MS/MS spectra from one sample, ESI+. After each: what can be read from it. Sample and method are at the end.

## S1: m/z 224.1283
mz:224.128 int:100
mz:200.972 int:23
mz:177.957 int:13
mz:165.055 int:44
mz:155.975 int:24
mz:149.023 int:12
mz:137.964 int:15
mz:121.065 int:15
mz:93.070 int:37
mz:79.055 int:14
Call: Composition C12H18NO3+; not identified further. tR 544 s.
Assigned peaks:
- 79.055: C6H7+
- 93.070: C7H9+
- 121.065: C8H9O+
- 165.055: C9H9O3+
- 224.128: C12H18NO3+ precursor

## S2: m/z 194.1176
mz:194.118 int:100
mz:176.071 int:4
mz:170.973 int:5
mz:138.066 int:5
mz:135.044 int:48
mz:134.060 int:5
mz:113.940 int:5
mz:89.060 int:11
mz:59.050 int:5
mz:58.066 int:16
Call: Composition C11H16NO2+; not identified further. tR 546 s.
Assigned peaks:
- 58.066: C3H8N+
- 59.050: C3H7O+
- 134.060: C8H8NO+
- 135.044: C8H7O2+
- 194.118: C11H16NO2+ precursor
Possible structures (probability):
- 1,3-Benzodioxolylbutanamine, CCC(N)Cc1ccc2c(c1)OCO2 as [M+H]+, p=0.07
- (3-carboxyphenyl)methyl-trimethylazanium, C[N+](C)(C)Cc1cccc(C(=O)O)c1 as [M]+, p=0.07
- none of these, p=0.86

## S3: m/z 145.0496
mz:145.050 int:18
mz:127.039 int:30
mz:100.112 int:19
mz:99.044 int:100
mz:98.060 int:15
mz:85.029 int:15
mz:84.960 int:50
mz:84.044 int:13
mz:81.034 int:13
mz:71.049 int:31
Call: Composition C6H9O4+; not identified further. tR 548 s.
Assigned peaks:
- 71.049: C4H7O+
- 81.034: C5H5O+
- 85.029: C4H5O2+
- 99.044: C5H7O2+
- 127.039: C6H7O3+
- 145.050: C6H9O4+ precursor

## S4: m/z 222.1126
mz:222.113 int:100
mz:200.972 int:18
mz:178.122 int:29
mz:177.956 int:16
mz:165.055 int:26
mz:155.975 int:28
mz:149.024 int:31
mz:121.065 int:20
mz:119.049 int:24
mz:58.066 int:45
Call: Composition C12H16NO3+; not identified further. tR 548 s.
Assigned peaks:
- 58.066: C3H8N+
- 119.049: C8H7O+
- 121.065: C8H9O+
- 149.024: C8H5O3+
- 165.055: C9H9O3+
- 178.122: C11H16NO+
- 222.113: C12H16NO3+ precursor
Possible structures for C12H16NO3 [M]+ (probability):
- C[N+](C)(C)CC(=O)c1ccc(C(=O)O)cc1 (in silico), p=0.10
- [2-(1,3-benzodioxol-5-yl)-2-oxoethyl]-trimethylazanium, C[N+](C)(C)CC(=O)c1ccc2c(c1)OCO2, p=0.03
- none of these, p=0.87

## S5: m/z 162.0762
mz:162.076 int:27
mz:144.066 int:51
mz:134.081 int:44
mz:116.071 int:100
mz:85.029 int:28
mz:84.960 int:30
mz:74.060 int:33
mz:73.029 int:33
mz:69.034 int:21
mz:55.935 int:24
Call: Ion C6H12NO4+, likely [M+H]+ of C6H11NO4; structure open. tR 548 s.
Assigned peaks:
- 69.034: C4H5O+
- 73.029: C3H5O2+
- 74.060: C3H8NO+
- 85.029: C4H5O2+
- 116.071: C5H10NO2+
- 134.081: C5H12NO3+
- 144.066: C6H10NO3+
- 162.076: C6H12NO4+ precursor

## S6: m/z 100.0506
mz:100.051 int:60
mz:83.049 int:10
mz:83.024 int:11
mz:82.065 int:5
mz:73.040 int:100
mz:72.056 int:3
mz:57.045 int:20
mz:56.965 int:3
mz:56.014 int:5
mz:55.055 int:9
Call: Ion C3H6N3O+, likely [M+H]+ of C3H5N3O; structure open. tR 550 s.
Assigned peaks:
- 56.014: C2H2NO+
- 57.045: C2H5N2+
- 73.040: C2H5N2O+
- 83.024: C3H3N2O+
- 100.051: C3H6N3O+ precursor
Possible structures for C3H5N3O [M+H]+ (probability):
- cyanomethylurea, N#CCNC(N)=O, p=0.13
- 5-amino-1H-imidazol-4-ol, Nc1[nH]cnc1O, p=0.07
- N=C1OC(=N)C1N (in silico), p=0.06
- 4-amino-1,3-dihydroimidazol-2-one, Nc1c[nH]c(=O)[nH]1, p=0.05
- 2,5-dihydro-1H-1,3,5-triazin-6-one, O=C1NC=NCN1, p=0.05
- none of these, p=0.64

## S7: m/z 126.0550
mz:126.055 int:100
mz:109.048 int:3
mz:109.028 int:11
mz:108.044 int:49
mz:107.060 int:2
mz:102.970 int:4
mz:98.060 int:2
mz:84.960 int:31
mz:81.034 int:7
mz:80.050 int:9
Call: Ion C6H8NO2+, likely [M+H]+ of C6H7NO2; structure open. Class: Phenols. tR 553 s.
Assigned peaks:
- 80.050: C5H6N+
- 81.034: C5H5O+
- 108.044: C6H6NO+
- 109.028: C6H5O2+
- 126.055: C6H8NO2+ precursor
Possible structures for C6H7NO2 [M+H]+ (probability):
- 4-aminobenzene-1,3-diol, Nc1ccc(O)cc1O, p=0.07
- 4-Aminocatechol, Nc1ccc(O)c(O)c1, p=0.07
- 3-aminobenzene-1,2-diol, Nc1cccc(O)c1O, p=0.07
- 2-aminobenzene-1,3-diol, Nc1c(O)cccc1O, p=0.05
- aminohydroquinone, Nc1cc(O)ccc1O, p=0.04
- none of these, p=0.70

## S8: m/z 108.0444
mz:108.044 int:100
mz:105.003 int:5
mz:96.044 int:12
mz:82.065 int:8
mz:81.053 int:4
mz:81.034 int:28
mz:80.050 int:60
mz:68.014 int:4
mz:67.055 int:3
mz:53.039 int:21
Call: Composition C6H6NO+; not identified further. tR 553 s.
Assigned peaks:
- 53.039: C4H5+
- 68.014: C3H2NO+
- 80.050: C5H6N+
- 81.034: C5H5O+
- 108.044: C6H6NO+ precursor
Possible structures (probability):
- 3-amino-4-hydroxycyclohexa-2,5-dien-1-one, NC1=CC(=O)C=CC1O as [M+H-H2O]+, p=0.12
- Pyridine-3-carbaldehyde, O=Cc1cccnc1 as [M+H]+, p=0.05
- none of these, p=0.83

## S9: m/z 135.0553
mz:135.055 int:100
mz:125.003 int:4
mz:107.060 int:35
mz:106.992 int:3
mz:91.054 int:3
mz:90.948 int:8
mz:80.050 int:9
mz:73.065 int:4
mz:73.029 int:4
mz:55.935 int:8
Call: Composition C7H7N2O+; not identified further. tR 557 s.
Assigned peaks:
- 80.050: C5H6N+
- 107.060: C6H7N2+
- 135.055: C7H7N2O+ precursor

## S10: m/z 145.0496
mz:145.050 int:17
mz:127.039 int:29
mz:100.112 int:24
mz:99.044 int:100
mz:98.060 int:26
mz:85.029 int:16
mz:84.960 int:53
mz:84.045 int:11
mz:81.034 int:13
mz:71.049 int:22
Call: Composition C6H9O4+; not identified further. tR 558 s.
Assigned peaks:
- 71.049: C4H7O+
- 81.034: C5H5O+
- 85.029: C4H5O2+
- 99.044: C5H7O2+
- 127.039: C6H7O3+
- 145.050: C6H9O4+ precursor

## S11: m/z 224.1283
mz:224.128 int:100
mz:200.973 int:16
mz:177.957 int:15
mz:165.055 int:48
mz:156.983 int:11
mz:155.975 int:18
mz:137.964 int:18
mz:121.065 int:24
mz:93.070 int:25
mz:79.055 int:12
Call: Composition C12H18NO3+; not identified further. tR 558 s.
Assigned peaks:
- 79.055: C6H7+
- 93.070: C7H9+
- 121.065: C8H9O+
- 165.055: C9H9O3+
- 224.128: C12H18NO3+ precursor

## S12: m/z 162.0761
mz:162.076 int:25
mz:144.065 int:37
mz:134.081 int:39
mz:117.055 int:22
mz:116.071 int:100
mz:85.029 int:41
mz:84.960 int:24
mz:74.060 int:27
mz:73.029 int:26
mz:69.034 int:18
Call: Composition C6H12NO4+; not identified further. tR 558 s.
Assigned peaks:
- 69.034: C4H5O+
- 73.029: C3H5O2+
- 74.060: C3H8NO+
- 85.029: C4H5O2+
- 116.071: C5H10NO2+
- 117.055: C5H9O3+
- 134.081: C5H12NO3+
- 144.065: C6H10NO3+
- 162.076: C6H12NO4+ precursor

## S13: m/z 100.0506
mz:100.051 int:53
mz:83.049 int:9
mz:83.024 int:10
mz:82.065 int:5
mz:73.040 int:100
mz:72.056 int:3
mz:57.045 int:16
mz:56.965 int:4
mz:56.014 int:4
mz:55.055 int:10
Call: Ion C3H6N3O+, likely [M+H]+ of C3H5N3O; structure open. tR 561 s.
Assigned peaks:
- 57.045: C2H5N2+
- 73.040: C2H5N2O+
- 83.024: C3H3N2O+
- 100.051: C3H6N3O+ precursor
Possible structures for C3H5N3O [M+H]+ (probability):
- cyanomethylurea, N#CCNC(N)=O, p=0.13
- 5-amino-1H-imidazol-4-ol, Nc1[nH]cnc1O, p=0.07
- N=C1OC(=N)C1N (in silico), p=0.06
- 4-amino-1,3-dihydroimidazol-2-one, Nc1c[nH]c(=O)[nH]1, p=0.05
- 2,5-dihydro-1H-1,3,5-triazin-6-one, O=C1NC=NCN1, p=0.05
- none of these, p=0.64

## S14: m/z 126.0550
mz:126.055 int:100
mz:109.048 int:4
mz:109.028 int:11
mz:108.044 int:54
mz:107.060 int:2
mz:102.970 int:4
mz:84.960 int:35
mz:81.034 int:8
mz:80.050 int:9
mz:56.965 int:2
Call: Ion C6H8NO2+, likely [M+H]+ of C6H7NO2; structure open. tR 563 s.
Assigned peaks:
- 80.050: C5H6N+
- 81.034: C5H5O+
- 108.044: C6H6NO+
- 109.028: C6H5O2+
- 126.055: C6H8NO2+ precursor
Possible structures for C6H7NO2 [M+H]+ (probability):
- 4-aminobenzene-1,3-diol, Nc1ccc(O)cc1O, p=0.07
- 4-Aminocatechol, Nc1ccc(O)c(O)c1, p=0.07
- 3-aminobenzene-1,2-diol, Nc1cccc(O)c1O, p=0.07
- 2-aminobenzene-1,3-diol, Nc1c(O)cccc1O, p=0.05
- aminohydroquinone, Nc1cc(O)ccc1O, p=0.04
- none of these, p=0.70

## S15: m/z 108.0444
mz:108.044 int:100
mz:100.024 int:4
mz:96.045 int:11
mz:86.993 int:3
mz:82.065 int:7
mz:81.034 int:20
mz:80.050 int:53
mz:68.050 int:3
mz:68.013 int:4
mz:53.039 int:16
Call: Composition C6H6NO+; not identified further. tR 563 s.
Assigned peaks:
- 53.039: C4H5+
- 68.013: C3H2NO+
- 80.050: C5H6N+
- 81.034: C5H5O+
- 108.044: C6H6NO+ precursor
Possible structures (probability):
- 3-amino-4-hydroxycyclohexa-2,5-dien-1-one, NC1=CC(=O)C=CC1O as [M+H-H2O]+, p=0.12
- Pyridine-3-carbaldehyde, O=Cc1cccnc1 as [M+H]+, p=0.05
- none of these, p=0.83

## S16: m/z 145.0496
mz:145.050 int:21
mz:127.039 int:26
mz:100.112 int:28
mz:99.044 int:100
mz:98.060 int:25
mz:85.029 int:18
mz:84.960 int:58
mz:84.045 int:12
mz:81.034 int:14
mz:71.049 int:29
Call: Composition C6H9O4+; not identified further. tR 568 s.
Assigned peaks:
- 71.049: C4H7O+
- 81.034: C5H5O+
- 85.029: C4H5O2+
- 99.044: C5H7O2+
- 127.039: C6H7O3+
- 145.050: C6H9O4+ precursor

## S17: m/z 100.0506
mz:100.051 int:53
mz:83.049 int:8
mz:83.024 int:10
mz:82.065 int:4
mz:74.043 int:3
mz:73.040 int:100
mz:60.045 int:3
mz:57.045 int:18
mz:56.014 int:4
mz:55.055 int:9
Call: Ion C3H6N3O+, likely [M+H]+ of C3H5N3O; structure open. tR 571 s.
Assigned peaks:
- 57.045: C2H5N2+
- 73.040: C2H5N2O+
- 83.024: C3H3N2O+
- 100.051: C3H6N3O+ precursor
Possible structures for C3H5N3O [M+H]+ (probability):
- cyanomethylurea, N#CCNC(N)=O, p=0.13
- 5-amino-1H-imidazol-4-ol, Nc1[nH]cnc1O, p=0.07
- N=C1OC(=N)C1N (in silico), p=0.06
- 4-amino-1,3-dihydroimidazol-2-one, Nc1c[nH]c(=O)[nH]1, p=0.05
- 2,5-dihydro-1H-1,3,5-triazin-6-one, O=C1NC=NCN1, p=0.05
- none of these, p=0.64

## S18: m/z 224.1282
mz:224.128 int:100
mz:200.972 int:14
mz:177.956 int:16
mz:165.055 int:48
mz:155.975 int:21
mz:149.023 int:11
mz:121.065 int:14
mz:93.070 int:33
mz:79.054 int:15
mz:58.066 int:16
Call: Composition C12H18NO3+; not identified further. tR 571 s.
Assigned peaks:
- 58.066: C3H8N+
- 79.054: C6H7+
- 93.070: C7H9+
- 121.065: C8H9O+
- 165.055: C9H9O3+
- 224.128: C12H18NO3+ precursor

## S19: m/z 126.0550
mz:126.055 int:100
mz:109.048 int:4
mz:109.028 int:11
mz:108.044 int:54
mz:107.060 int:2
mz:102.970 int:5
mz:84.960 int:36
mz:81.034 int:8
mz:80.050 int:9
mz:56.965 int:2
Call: Ion C6H8NO2+, likely [M+H]+ of C6H7NO2; structure open. Class: Phenols. tR 573 s.
Assigned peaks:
- 80.050: C5H6N+
- 81.034: C5H5O+
- 108.044: C6H6NO+
- 109.028: C6H5O2+
- 126.055: C6H8NO2+ precursor
Possible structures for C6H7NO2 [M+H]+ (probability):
- 4-aminobenzene-1,3-diol, Nc1ccc(O)cc1O, p=0.07
- 4-Aminocatechol, Nc1ccc(O)c(O)c1, p=0.07
- 3-aminobenzene-1,2-diol, Nc1cccc(O)c1O, p=0.07
- 2-aminobenzene-1,3-diol, Nc1c(O)cccc1O, p=0.05
- aminohydroquinone, Nc1cc(O)ccc1O, p=0.04
- none of these, p=0.70

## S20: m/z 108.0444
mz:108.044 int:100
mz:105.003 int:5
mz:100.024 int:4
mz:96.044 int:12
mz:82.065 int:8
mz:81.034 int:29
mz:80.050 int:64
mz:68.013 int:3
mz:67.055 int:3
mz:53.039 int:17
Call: Composition C6H6NO+; not identified further. tR 574 s.
Assigned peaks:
- 53.039: C4H5+
- 68.013: C3H2NO+
- 80.050: C5H6N+
- 81.034: C5H5O+
- 108.044: C6H6NO+ precursor
Possible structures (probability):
- 3-amino-4-hydroxycyclohexa-2,5-dien-1-one, NC1=CC(=O)C=CC1O as [M+H-H2O]+, p=0.12
- Pyridine-3-carbaldehyde, O=Cc1cccnc1 as [M+H]+, p=0.05
- none of these, p=0.83

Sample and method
Mass spectrometer: Q Exactive
Sample metadata: method: solvent blank; run type: blank
